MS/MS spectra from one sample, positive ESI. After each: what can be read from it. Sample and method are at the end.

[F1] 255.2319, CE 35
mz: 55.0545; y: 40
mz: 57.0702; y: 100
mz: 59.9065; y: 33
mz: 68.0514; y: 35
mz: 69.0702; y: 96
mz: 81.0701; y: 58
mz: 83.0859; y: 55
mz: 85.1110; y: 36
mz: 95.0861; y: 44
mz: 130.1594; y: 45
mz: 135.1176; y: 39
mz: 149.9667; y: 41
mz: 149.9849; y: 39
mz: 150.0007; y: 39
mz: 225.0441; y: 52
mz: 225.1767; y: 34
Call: Ion formula C16H31O2+; adduct and structure open. Estimated probability 0.99. RT = 369 s

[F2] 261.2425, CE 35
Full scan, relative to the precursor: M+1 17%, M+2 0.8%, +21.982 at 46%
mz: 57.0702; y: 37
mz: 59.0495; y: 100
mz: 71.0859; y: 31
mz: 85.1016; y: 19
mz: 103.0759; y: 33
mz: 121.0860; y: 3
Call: Peaks explained: 103.0759 C5H11O2+, 59.0495 C3H7O+, 57.0702 C4H9+. Likely formula C15H32O3 ([M+H]+, ion C15H33O3+). Likely class: Organooxygen compounds. Estimated probability 0.97. RT = 377 s.
Structure candidates for C15H32O3 [M+H]+, most likely first: 1-[2-(2-methoxyethoxy)ethoxy]decane, CCCCCCCCCCOCCOCCOC 0.45; not listed 0.55

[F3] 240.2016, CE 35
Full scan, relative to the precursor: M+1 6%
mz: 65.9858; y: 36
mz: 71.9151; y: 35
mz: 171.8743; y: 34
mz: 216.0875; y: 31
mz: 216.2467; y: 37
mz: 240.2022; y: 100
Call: No confident match or formula. RT = 376 s

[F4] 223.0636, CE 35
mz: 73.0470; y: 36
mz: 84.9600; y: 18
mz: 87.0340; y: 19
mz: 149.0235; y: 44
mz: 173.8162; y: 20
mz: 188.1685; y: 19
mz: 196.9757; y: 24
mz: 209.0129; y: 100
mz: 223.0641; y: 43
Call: Not annotated. RT = 371 s

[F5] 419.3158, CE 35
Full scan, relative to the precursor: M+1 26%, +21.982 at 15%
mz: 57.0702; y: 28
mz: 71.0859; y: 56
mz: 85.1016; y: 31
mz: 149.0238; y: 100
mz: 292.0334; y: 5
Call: Formula C26H42O4 ([M+H]+), rings plus double bonds: 6. No structure assigned. RT = 377 s

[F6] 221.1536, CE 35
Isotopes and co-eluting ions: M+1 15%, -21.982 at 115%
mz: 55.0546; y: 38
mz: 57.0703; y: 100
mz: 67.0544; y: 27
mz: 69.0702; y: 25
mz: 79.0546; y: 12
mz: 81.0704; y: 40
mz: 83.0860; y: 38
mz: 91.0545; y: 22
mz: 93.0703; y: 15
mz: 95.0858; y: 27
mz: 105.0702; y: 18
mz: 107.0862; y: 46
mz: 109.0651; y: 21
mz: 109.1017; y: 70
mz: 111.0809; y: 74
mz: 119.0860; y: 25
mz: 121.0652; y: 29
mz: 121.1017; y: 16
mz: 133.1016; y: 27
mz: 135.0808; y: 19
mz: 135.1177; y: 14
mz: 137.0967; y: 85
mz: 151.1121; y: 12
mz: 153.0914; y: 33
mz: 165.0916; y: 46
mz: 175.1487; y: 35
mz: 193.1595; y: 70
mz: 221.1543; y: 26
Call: Fragment formulas: 137.0967 C9H13O+, 111.0809 C7H11O+, 57.0703 C4H9+. Ion formula C14H21O2+; adduct and structure open. Estimated probability 1.00. RT = 370 s

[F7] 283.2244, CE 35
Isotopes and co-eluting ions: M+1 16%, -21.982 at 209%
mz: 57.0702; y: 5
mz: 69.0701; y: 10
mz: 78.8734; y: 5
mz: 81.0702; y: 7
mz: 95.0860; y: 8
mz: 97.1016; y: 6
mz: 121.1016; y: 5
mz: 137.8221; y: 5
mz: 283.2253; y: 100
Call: Likely formula C15H32O3 ([M+Na]+, ion C15H32NaO3+). Likely class: Organooxygen compounds. Another ion of the same compound would help confirm this. Estimated probability 0.90. RT = 373 s

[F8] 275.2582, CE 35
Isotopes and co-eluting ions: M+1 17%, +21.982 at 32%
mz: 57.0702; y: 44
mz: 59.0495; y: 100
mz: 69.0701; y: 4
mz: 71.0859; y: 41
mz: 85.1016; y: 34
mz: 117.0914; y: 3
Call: Main product ions: 71.0859 C5H11+, 59.0495 C3H7O+, 57.0702 C4H9+. Likely formula C16H34O3 ([M+H]+, ion C16H35O3+). Estimated probability 0.99. RT = 370 s.
Structure candidates for C16H34O3 [M+H]+, most likely first: 1-(1-decoxypropan-2-yloxy)propan-2-ol, CCCCCCCCCCOCC(C)OCC(C)O 0.11; CC(C)CCCC(C)CCOCC(C)OCC(C)O (in silico) 0.08; not listed 0.81

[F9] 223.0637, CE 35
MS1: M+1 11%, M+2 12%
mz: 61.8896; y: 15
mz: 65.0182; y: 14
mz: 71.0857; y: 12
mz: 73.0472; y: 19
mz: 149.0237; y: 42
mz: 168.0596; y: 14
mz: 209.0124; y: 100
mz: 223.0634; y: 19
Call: Not annotated. RT = 376 s

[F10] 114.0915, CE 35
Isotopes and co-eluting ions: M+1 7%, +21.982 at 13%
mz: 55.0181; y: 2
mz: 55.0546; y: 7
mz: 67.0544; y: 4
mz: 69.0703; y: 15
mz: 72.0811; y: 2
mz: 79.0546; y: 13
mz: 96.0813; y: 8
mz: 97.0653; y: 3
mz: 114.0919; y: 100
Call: Ion formula C6H12NO+; adduct and structure open. Estimated probability 1.00. RT = 377 s

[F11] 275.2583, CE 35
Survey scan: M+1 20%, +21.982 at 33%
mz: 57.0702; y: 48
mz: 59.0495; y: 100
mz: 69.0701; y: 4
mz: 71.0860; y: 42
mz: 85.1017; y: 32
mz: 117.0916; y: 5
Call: Likely formula C16H34O3 ([M+H]+, ion C16H35O3+). Estimated probability 0.99. RT = 375 s.
Structure candidates for C16H34O3 [M+H]+, most likely first: 1-(1-decoxypropan-2-yloxy)propan-2-ol, CCCCCCCCCCOCC(C)OCC(C)O 0.11; CC(C)CCCC(C)CCOCC(C)OCC(C)O (in silico) 0.08; not listed 0.81

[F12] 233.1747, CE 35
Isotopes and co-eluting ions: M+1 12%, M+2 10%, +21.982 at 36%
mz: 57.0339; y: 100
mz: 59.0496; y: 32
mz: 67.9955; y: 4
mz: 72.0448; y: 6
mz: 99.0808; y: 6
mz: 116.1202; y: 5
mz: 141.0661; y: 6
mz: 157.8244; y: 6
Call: Ion formula C12H25O4+; adduct and structure open. Estimated probability 0.98. RT = 370 s.
Structure candidates, most likely first: C=CCOCC(C)OCC(C)OCC(C)O as [M+H]+ 0.05; Tetrapropylene glycol, CC(O)COC(C)COC(C)COC(C)CO as [M+H-H2O]+ 0.05; not listed 0.90

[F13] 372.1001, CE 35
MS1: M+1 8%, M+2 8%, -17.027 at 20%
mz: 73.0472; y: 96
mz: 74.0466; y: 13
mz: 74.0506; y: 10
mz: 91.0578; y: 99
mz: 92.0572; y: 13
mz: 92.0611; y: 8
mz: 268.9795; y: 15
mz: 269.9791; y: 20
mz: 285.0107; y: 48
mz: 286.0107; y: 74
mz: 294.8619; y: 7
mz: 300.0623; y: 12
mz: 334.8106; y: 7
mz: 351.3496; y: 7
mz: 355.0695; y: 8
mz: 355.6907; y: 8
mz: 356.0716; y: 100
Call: Not annotated. RT = 374 s

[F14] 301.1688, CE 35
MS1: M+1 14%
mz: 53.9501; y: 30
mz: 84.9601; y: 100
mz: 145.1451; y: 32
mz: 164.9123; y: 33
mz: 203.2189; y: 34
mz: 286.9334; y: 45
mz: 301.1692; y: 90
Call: No confident match or formula. RT = 376 s

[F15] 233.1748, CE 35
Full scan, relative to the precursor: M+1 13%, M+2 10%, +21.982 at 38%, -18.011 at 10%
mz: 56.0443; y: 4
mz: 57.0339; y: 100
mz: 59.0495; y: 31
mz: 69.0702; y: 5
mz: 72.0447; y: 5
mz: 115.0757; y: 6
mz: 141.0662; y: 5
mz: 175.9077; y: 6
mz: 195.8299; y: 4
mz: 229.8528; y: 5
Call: Main product ions: 59.0495 C3H7O+, 57.0339 C3H5O+. Ion formula C12H25O4+; adduct and structure open. Estimated probability 0.98. RT = 375 s.
Structure candidates, most likely first: C=CCOCC(C)OCC(C)OCC(C)O as [M+H]+ 0.05; Tetrapropylene glycol, CC(O)COC(C)COC(C)COC(C)CO as [M+H-H2O]+ 0.05; not listed 0.90

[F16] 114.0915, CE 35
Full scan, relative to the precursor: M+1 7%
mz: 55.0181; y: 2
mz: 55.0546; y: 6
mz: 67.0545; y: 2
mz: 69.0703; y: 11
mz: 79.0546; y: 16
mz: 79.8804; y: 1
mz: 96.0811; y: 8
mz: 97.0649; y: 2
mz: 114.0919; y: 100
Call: Ion formula C6H12NO+; adduct and structure open. Estimated probability 1.00. RT = 371 s

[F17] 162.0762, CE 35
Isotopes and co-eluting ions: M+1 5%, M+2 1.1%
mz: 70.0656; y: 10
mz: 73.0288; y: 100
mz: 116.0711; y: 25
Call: Peaks explained: 116.0711 C5H10NO2+, 73.0288 C3H5O2+, 70.0656 C4H8N+. Ion formula C6H12NO4+; adduct and structure open. Estimated probability 0.99. RT = 375 s

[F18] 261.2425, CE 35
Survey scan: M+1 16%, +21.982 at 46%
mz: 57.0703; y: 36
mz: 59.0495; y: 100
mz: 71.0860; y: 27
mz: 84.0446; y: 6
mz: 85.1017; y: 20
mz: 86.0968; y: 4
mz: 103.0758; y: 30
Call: Likely formula C15H32O3 ([M+H]+, ion C15H33O3+). Likely class: Organooxygen compounds. Estimated probability 0.96. RT = 372 s.
Structure candidates for C15H32O3 [M+H]+, most likely first: 1-[2-(2-methoxyethoxy)ethoxy]decane, CCCCCCCCCCOCCOCCOC 0.45; not listed 0.55

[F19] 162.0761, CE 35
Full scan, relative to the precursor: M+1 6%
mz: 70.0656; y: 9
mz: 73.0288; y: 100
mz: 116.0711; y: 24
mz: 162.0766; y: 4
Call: Ion formula C6H12NO4+; adduct and structure open. Estimated probability 0.99. RT = 370 s

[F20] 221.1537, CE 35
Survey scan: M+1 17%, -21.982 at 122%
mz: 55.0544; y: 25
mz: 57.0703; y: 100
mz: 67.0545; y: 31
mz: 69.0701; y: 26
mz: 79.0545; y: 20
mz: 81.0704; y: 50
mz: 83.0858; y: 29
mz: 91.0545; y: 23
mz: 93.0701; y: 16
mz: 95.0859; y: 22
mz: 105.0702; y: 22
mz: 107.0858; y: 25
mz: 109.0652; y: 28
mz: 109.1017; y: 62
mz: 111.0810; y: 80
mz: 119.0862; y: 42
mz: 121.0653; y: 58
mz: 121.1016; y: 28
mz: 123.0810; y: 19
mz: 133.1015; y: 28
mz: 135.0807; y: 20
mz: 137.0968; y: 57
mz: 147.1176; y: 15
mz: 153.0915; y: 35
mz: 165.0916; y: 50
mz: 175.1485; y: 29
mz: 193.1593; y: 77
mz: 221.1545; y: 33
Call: Ion formula C14H21O2+; adduct and structure open. Estimated probability 1.00. RT = 375 s

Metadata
Sample origin: Vibrio cholerae
MS platform: Thermo Fusion Orbitrap
Sample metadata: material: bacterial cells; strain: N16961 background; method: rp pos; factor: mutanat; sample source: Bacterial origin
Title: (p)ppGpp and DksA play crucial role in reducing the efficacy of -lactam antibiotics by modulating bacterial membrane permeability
